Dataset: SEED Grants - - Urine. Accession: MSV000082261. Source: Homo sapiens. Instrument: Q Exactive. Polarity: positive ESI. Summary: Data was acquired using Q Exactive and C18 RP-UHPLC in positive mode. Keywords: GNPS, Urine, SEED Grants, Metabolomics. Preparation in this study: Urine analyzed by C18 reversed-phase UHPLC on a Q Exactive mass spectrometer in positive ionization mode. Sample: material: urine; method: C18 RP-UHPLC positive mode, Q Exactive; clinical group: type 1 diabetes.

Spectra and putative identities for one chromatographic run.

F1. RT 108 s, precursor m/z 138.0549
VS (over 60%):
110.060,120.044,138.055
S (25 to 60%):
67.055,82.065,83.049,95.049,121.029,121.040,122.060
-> Composition C7H8NO2+; not identified further. Estimated probability 0.98.
Peak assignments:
- 138.055: C7H8NO2+ (precursor)
- 121.029: C7H5O2+ (loss of NH3)
- 120.044: C7H6NO+ (loss of H2O)
- 110.060: C6H8NO+ (loss of CO)
- 95.049: C6H7O+ (loss of HNCO)
- 83.049: C5H7O+ (loss of C2HNO)
- 82.065: C5H8N+ (loss of C2O2)
- 67.055: C5H7+ (loss of C2HNO2)

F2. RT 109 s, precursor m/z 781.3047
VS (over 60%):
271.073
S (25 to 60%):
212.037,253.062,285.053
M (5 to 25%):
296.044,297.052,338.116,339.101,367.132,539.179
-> No confident match or formula.

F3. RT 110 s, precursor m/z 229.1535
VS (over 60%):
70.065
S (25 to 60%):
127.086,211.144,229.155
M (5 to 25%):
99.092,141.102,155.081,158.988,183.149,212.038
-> Likely formula C11H20N2O3 ([M+H]+, ion C11H21N2O3+). Estimated probability 0.95.
Peak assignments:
- 229.155: C11H21N2O3+ (precursor)
- 211.144: C11H19N2O2+ (loss of H2O)
- 183.149: C10H19N2O+ (loss of CH2O2)
- 155.081: C7H11N2O2+ (loss of C4H10O)
- 141.102: C7H13N2O+ (loss of C4H8O2)
- 127.086: C6H11N2O+
- 99.092: C5H11N2+
- 70.065: C4H8N+

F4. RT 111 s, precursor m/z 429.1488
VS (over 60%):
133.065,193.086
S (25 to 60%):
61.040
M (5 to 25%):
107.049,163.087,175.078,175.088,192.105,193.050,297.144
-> Not annotated.

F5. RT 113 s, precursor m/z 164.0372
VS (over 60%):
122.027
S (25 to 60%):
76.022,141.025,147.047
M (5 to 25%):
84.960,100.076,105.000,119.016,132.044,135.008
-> Likely formula C5H9NO3S ([M+H]+, ion C5H10NO3S+). Estimated probability 0.96.
Peak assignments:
- 122.027: C3H8NO2S+ (loss of C2H2O)
- 119.016: C4H7O2S+ (loss of CH3NO)
- 105.000: C3H5O2S+ (loss of C2H5NO)
- 100.076: C5H10NO+ (loss of O2S)
- 76.022: C2H6NS+ (loss of C3H4O3)
Possible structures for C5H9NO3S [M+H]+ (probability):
- N-acetyl-l-cysteine, CC(=O)NC(CS)C(=O)O: 22%
- S-Acetyl-Cysteine, CC(=O)SCC(N)C(=O)O: 7%
- other: 71%

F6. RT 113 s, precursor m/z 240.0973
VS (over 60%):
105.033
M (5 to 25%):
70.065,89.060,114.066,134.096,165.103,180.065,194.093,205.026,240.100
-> Composition C10H14N3O4+; not identified further. Estimated probability 0.99.
Peak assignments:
- 240.100: C10H14N3O4+ (precursor)
- 194.093: C9H12N3O2+ (loss of CH2O2)
- 180.065: C9H10NO3+ (loss of CH4N2O)
- 165.103: C9H13N2O+ (loss of CHNO3)
- 134.096: C9H12N+
- 114.066: C4H8N3O+
- 105.033: C7H5O+
- 89.060: C4H9O2+
- 70.065: C4H8N+

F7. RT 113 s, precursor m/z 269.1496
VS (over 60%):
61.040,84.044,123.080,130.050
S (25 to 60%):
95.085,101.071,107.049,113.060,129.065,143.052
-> Likely formula C13H20N2O4 ([M+H]+, ion C13H21N2O4+). Estimated probability 0.97.
Peak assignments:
- 130.050: C5H8NO3+
- 129.065: C5H9N2O2+
- 123.080: C8H11O+
- 113.060: C6H9O2+
- 107.049: C7H7O+
- 101.071: C4H9N2O+
- 95.085: C7H11+
- 84.044: C4H6NO+

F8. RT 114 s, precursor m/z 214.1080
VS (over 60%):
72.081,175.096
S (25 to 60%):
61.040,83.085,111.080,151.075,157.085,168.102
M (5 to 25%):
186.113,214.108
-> Composition C10H16NO4+; not identified further. Estimated probability 1.00.
Peak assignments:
- 214.108: C10H16NO4+ (precursor)
- 186.113: C9H16NO3+ (loss of CO)
- 175.096: C8H15O4+ (loss of C2HN)
- 168.102: C9H14NO2+ (loss of CH2O2)
- 157.085: C8H13O3+ (loss of C2H3NO)
- 151.075: C9H11O2+ (loss of CH5NO2)
- 111.080: C7H11O+
- 83.085: C6H11+
- 72.081: C4H10N+
Possible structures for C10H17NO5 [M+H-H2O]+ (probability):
- Suberyl glycine, O=C(O)CCCCCCC(=O)NCC(=O)O: 30%
- other: 70%

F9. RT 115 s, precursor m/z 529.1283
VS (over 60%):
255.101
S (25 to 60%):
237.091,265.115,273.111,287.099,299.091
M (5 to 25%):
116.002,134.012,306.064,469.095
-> No confident match or formula.

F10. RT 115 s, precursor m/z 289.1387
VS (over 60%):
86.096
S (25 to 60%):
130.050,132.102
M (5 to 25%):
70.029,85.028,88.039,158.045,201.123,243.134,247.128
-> Likely formula C12H20N2O6 ([M+H]+, ion C12H21N2O6+). Estimated probability 0.99.
Peak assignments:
- 247.128: C10H19N2O5+ (loss of C2H2O)
- 243.134: C11H19N2O4+ (loss of CH2O2)
- 201.123: C9H17N2O3+ (loss of C3H4O3)
- 158.045: C6H8NO4+
- 132.102: C6H14NO2+
- 130.050: C5H8NO3+
- 88.039: C3H6NO2+
- 86.096: C5H12N+
- 85.028: C4H5O2+
- 70.029: C3H4NO+

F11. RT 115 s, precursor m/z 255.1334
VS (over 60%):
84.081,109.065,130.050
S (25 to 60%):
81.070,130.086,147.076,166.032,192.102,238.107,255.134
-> Likely formula C12H18N2O4 ([M+H]+, ion C12H19N2O4+). Likely class: Carboxylic acids and derivatives. Estimated probability 0.97.
Peak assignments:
- 255.134: C12H19N2O4+ (precursor)
- 238.107: C12H16NO4+ (loss of NH3)
- 192.102: C11H14NO2+ (loss of CH5NO2)
- 147.076: C5H11N2O3+
- 130.086: C6H12NO2+
- 130.050: C5H8NO3+
- 109.065: C7H9O+
- 84.081: C5H10N+
- 81.070: C6H9+

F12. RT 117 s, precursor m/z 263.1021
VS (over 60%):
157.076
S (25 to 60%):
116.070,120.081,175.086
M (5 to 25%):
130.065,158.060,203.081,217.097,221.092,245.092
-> Likely formula C13H14N2O4 ([M+H]+, ion C13H15N2O4+). Estimated probability 0.99.
Peak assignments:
- 245.092: C13H13N2O3+ (loss of H2O)
- 221.092: C11H13N2O3+ (loss of C2H2O)
- 217.097: C12H13N2O2+ (loss of CH2O2)
- 203.081: C11H11N2O2+ (loss of C2H4O2)
- 175.086: C10H11N2O+ (loss of C3H4O3)
- 158.060: C10H8NO+
- 157.076: C10H9N2+
- 130.065: C9H8N+
- 120.081: C8H10N+
- 116.070: C5H10NO2+
Possible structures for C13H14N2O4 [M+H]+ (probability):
- CC(=O)N1C(C(=O)O)CC2(O)c3ccccc3NC12: 40%
- 2-acetamido-3-(2-oxo-1,3-dihydroindol-3-yl)propanoic acid, CC(=O)NC(CC1C(=O)Nc2ccccc21)C(=O)O: 16%
- other: 44%

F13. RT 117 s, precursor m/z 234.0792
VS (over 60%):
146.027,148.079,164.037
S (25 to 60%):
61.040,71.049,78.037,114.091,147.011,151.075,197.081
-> Likely formula C9H15NO4S ([M+H]+, ion C9H16NO4S+). Likely class: Fatty Acyls. Estimated probability 0.92.
Peak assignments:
- 164.037: C5H10NO3S+ (loss of C4H6O)
- 151.075: C9H11O2+ (loss of H5NO2S)
- 148.079: C6H14NOS+ (loss of C3H2O3)
- 147.011: C5H7O3S+ (loss of C4H9NO)
- 146.027: C5H8NO2S+ (loss of C4H8O2)
- 114.091: C6H12NO+
- 78.037: C2H8NS+
- 71.049: C4H7O+
Possible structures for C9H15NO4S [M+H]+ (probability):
- CC(C)C(=O)NCCSC(=O)CC(=O)O: 26%
- CCCC(=O)NCCSC(=O)CC(=O)O (in silico): 3%
- other: 71%

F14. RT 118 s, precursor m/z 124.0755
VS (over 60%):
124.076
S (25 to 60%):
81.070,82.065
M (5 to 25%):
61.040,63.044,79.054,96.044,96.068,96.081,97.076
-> Composition C7H10NO+; not identified further. Estimated probability 0.98.
Peak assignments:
- 124.076: C7H10NO+ (precursor)
- 96.081: C6H10N+ (loss of CO)
- 96.044: C5H6NO+ (loss of C2H4)
- 82.065: C5H8N+ (loss of C2H2O)
- 81.070: C6H9+ (loss of HNCO)
- 79.054: C6H7+ (loss of CH3NO)

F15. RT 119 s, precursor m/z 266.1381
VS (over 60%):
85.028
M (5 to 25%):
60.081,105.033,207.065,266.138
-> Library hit: Benzoyl-carnitine; C14H20NO4; [M]+; C(C(CC(=O)O)OC(=O)c1ccccc1)[N+](C)(C)C. No standard was run, so an isomer is possible.
Peak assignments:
- 266.138: C14H20NO4+ (precursor)
- 207.065: C11H11O4+ (*CC(CC(=O)O)OC(=O)c1ccccc1)
- 105.033: C7H5O+ benzoyl
- 85.028: C4H5O2+ acylcarnitine marker
- 60.081: C3H10N+ protonated trimethylamine

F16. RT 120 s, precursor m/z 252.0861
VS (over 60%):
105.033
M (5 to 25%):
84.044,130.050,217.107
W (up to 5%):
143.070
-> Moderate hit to 2-(phenylcarbonylamino)pentanedioic acid, O=C(O)CCC(NC(=O)c1ccccc1)C(=O)O; C12H13NO5 as [M+H]+. The formula is firmer than the structure.
Peak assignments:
- 130.050: C5H8NO3+
- 105.033: C7H5O+
- 84.044: C4H6NO+

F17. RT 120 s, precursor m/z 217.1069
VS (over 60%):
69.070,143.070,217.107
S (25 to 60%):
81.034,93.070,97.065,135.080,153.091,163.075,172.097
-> Formula only (level 4): ion C10H17O5+; adduct uncertain.
Peak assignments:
- 217.107: C10H17O5+ (precursor)
- 163.075: C10H11O2+ (loss of 3 H2O)
- 153.091: C9H13O2+ (loss of CH2O2 + H2O)
- 143.070: C7H11O3+ (loss of C3H6O2)
- 135.080: C9H11O+ (loss of CH6O4)
- 97.065: C6H9O+
- 93.070: C7H9+
- 81.034: C5H5O+
- 69.070: C5H9+

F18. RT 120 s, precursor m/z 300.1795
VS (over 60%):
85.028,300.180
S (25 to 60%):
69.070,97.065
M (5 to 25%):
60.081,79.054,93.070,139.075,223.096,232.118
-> acylcarnitine; CAR 8:2;O; C15H25NO5; [M+H]+.
Peak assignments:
- 300.180: C15H26NO5+ (precursor)
- 232.118: C10H18NO5+ (loss of C5H8)
- 223.096: C12H15O4+ (loss of C3H11NO)
- 139.075: C8H11O2+
- 97.065: C6H9O+
- 93.070: C7H9+
- 85.028: C4H5O2+
- 79.054: C6H7+
- 69.070: C5H9+
- 60.081: C3H10N+

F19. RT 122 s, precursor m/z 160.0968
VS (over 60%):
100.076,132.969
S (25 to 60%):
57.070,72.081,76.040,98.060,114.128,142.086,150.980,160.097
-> Likely formula C7H13NO3 ([M+H]+, ion C7H14NO3+). Estimated probability 0.99.
Peak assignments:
- 160.097: C7H14NO3+ (precursor)
- 142.086: C7H12NO2+ (loss of H2O)
- 100.076: C5H10NO+ (loss of C2H4O2)
- 98.060: C5H8NO+ (loss of C2H6O2)
- 76.040: C2H6NO2+ (loss of C5H8O)
- 72.081: C4H10N+ (loss of C3H4O3)
- 57.070: C4H9+
Possible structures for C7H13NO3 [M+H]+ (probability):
- Gly-C5:0, CCCCC(=O)NCC(=O)O: 8%
- Isovalerylglycine, CC(C)CC(=O)NCC(=O)O: 4%
- 2-methylbutyrylglycine, CCC(C)C(=O)NCC(=O)O: 3%
- other: 85%

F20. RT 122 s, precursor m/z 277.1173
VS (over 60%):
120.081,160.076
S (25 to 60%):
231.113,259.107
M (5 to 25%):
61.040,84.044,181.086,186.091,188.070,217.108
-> Likely formula C14H16N2O4 ([M+H]+, ion C14H17N2O4+). Estimated probability 0.76.
Peak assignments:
- 259.107: C14H15N2O3+ (loss of H2O)
- 231.113: C13H15N2O2+ (loss of CH2O2)
- 188.070: C11H10NO2+ (loss of C3H7NO2)
- 186.091: C12H12NO+ (loss of C2H5NO3)
- 181.086: C10H13O3+ (loss of C4H4N2O)
- 160.076: C10H10NO+
- 120.081: C8H10N+
- 84.044: C4H6NO+

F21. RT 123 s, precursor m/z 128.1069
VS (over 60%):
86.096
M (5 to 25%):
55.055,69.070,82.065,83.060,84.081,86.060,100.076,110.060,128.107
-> Composition C7H14NO+; not identified further. Estimated probability 1.00.
Peak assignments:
- 128.107: C7H14NO+ (precursor)
- 100.076: C5H10NO+ (loss of C2H4)
- 86.096: C5H12N+ (loss of C2H2O)
- 86.060: C4H8NO+ (loss of C3H6)
- 84.081: C5H10N+ (loss of C2H4O)
- 82.065: C5H8N+ (loss of C2H6O)
- 69.070: C5H9+ (loss of C2H5NO)
- 55.055: C4H7+ (loss of C3H7NO)
Possible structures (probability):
- 3-Amino-5-methylhexanoic acid, CC(C)CC(N)CC(=O)O as [M+H-H2O]+: 24%
- 4-butylazetidin-2-one, CCCCC1CC(=O)N1 as [M+H]+: 5%
- 3-Amino-4-methylhexanoic acid, CCC(C)C(N)CC(=O)O as [M+H-H2O]+: 4%
- 4-(2-methylpropyl)azetidin-2-one, CC(C)CC1CC(=O)N1 as [M+H]+: 3%
- other: 64%

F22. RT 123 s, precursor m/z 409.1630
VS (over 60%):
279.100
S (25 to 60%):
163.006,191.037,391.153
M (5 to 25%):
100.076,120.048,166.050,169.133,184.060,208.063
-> Likely formula C16H28N2O8S ([M+H]+, ion C16H29N2O8S+). Estimated probability 0.95.
Peak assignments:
- 391.153: C16H27N2O7S+ (loss of H2O)
- 279.100: C10H19N2O5S+
- 208.063: C7H14NO4S+
- 191.037: C7H11O4S+
- 184.060: C8H10NO4+
- 169.133: C9H17N2O+
- 166.050: C8H8NO3+
- 163.006: C5H7O4S+
- 120.048: C4H10NOS+
- 100.076: C5H10NO+

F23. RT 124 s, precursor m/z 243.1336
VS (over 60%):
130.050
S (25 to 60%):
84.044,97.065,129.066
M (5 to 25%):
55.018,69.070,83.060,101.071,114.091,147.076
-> Likely formula C11H18N2O4 ([M+H]+, ion C11H19N2O4+). Estimated probability 0.73.
Peak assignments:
- 147.076: C5H11N2O3+ (loss of C6H8O)
- 130.050: C5H8NO3+
- 129.066: C5H9N2O2+
- 114.091: C6H12NO+
- 101.071: C4H9N2O+
- 97.065: C6H9O+
- 84.044: C4H6NO+
- 83.060: C4H7N2+
- 69.070: C5H9+
- 55.018: C3H3O+

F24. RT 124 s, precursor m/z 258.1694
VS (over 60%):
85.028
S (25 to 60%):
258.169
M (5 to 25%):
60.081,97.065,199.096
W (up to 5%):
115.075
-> Level 3: CAR 6:1 | C13H23NO4 | [M+H]+. Double-bond position and branching are not determined.
Peak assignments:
- 258.169: C13H24NO4+ (precursor)
- 199.096: C10H15O4+ (loss of C3H9N)
- 115.075: C6H11O2+
- 97.065: C6H9O+
- 85.028: C4H5O2+
- 60.081: C3H10N+

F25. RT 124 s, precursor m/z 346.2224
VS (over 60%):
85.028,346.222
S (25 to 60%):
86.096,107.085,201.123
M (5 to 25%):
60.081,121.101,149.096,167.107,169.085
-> Fragments are those of a acylcarnitine. Mass fits CAR 10:1;O2, C17H31NO6, as [M+H]+.
Peak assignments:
- 346.222: C17H32NO6+ (precursor)
- 169.085: C9H13O3+
- 167.107: C10H15O2+
- 149.096: C10H13O+
- 121.101: C9H13+
- 107.085: C8H11+
- 86.096: C5H12N+
- 85.028: C4H5O2+
- 60.081: C3H10N+

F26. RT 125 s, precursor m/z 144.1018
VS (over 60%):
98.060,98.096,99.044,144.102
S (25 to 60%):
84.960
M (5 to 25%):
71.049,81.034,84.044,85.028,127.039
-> Composition C7H14NO2+; not identified further. Estimated probability 1.00.
Peak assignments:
- 144.102: C7H14NO2+ (precursor)
- 99.044: C5H7O2+ (loss of C2H7N)
- 98.096: C6H12N+ (loss of CH2O2)
- 98.060: C5H8NO+ (loss of C2H6O)
- 85.028: C4H5O2+ (loss of C3H9N)
- 84.044: C4H6NO+ (loss of C3H8O)
- 81.034: C5H5O+ (loss of C2H9NO)
- 71.049: C4H7O+ (loss of C3H7NO)

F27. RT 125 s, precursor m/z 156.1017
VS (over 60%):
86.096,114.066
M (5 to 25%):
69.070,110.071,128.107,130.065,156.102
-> Composition C8H14NO2+; not identified further. Estimated probability 1.00.
Peak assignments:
- 156.102: C8H14NO2+ (precursor)
- 128.107: C7H14NO+ (loss of CO)
- 86.096: C5H12N+ (loss of C3H2O2)
- 69.070: C5H9+ (loss of C3H5NO2)
Possible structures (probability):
- N-Acetyl-allo-isoleucine, CCC(C)C(NC(C)=O)C(=O)O as [M+H-H2O]+: 12%
- 4-butyl-2-methyl-4H-1,3-oxazol-5-one, CCCCC1N=C(C)OC1=O as [M+H]+: 7%
- N-acetyl-l-leucine, CC(=O)NC(CC(C)C)C(=O)O as [M+H-H2O]+: 6%
- 4-[(2S)-butan-2-yl]-2-methyl-4H-1,3-oxazol-5-one, CCC(C)C1N=C(C)OC1=O as [M+H]+: 5%
- 2-methyl-4-(2-methylpropyl)-4H-1,3-oxazol-5-one, CC1=NC(CC(C)C)C(=O)O1 as [M+H]+: 4%
- other: 66%

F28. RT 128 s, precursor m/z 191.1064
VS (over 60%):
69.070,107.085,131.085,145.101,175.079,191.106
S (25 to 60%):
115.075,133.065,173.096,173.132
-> Composition C12H15O2+; not identified further. Estimated probability 0.99.
Peak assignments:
- 191.106: C12H15O2+ (precursor)
- 173.096: C12H13O+ (loss of H2O)
- 145.101: C11H13+ (loss of CH2O2)
- 133.065: C9H9O+ (loss of C3H6O)
- 131.085: C10H11+ (loss of C2H4O2)
- 115.075: C6H11O2+ (loss of C6H4)
- 107.085: C8H11+ (loss of C4H4O2)
- 69.070: C5H9+

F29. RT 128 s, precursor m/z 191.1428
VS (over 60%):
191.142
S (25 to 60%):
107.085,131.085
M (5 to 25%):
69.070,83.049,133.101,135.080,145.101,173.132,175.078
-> Composition C13H19O+; not identified further. Estimated probability 1.00.
Peak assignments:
- 191.142: C13H19O+ (precursor)
- 173.132: C13H17+ (loss of H2O)
- 145.101: C11H13+ (loss of C2H6O)
- 135.080: C9H11O+ (loss of C4H8)
- 133.101: C10H13+ (loss of C3H6O)
- 131.085: C10H11+ (loss of C3H8O)
- 107.085: C8H11+ (loss of C5H8O)
- 83.049: C5H7O+
- 69.070: C5H9+

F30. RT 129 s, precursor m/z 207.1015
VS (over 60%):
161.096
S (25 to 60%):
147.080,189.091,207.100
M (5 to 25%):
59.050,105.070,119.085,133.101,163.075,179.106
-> Likely formula C12H14O3 ([M+H]+, ion C12H15O3+). Estimated probability 0.82.
Peak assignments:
- 207.100: C12H15O3+ (precursor)
- 189.091: C12H13O2+ (loss of H2O)
- 179.106: C11H15O2+ (loss of CO)
- 163.075: C10H11O2+ (loss of C2H4O)
- 161.096: C11H13O+ (loss of CH2O2)
- 147.080: C10H11O+ (loss of C2H4O2)
- 133.101: C10H13+ (loss of C2H2O3)
- 119.085: C9H11+ (loss of C3H4O3)
- 105.070: C8H9+
- 59.050: C3H7O+
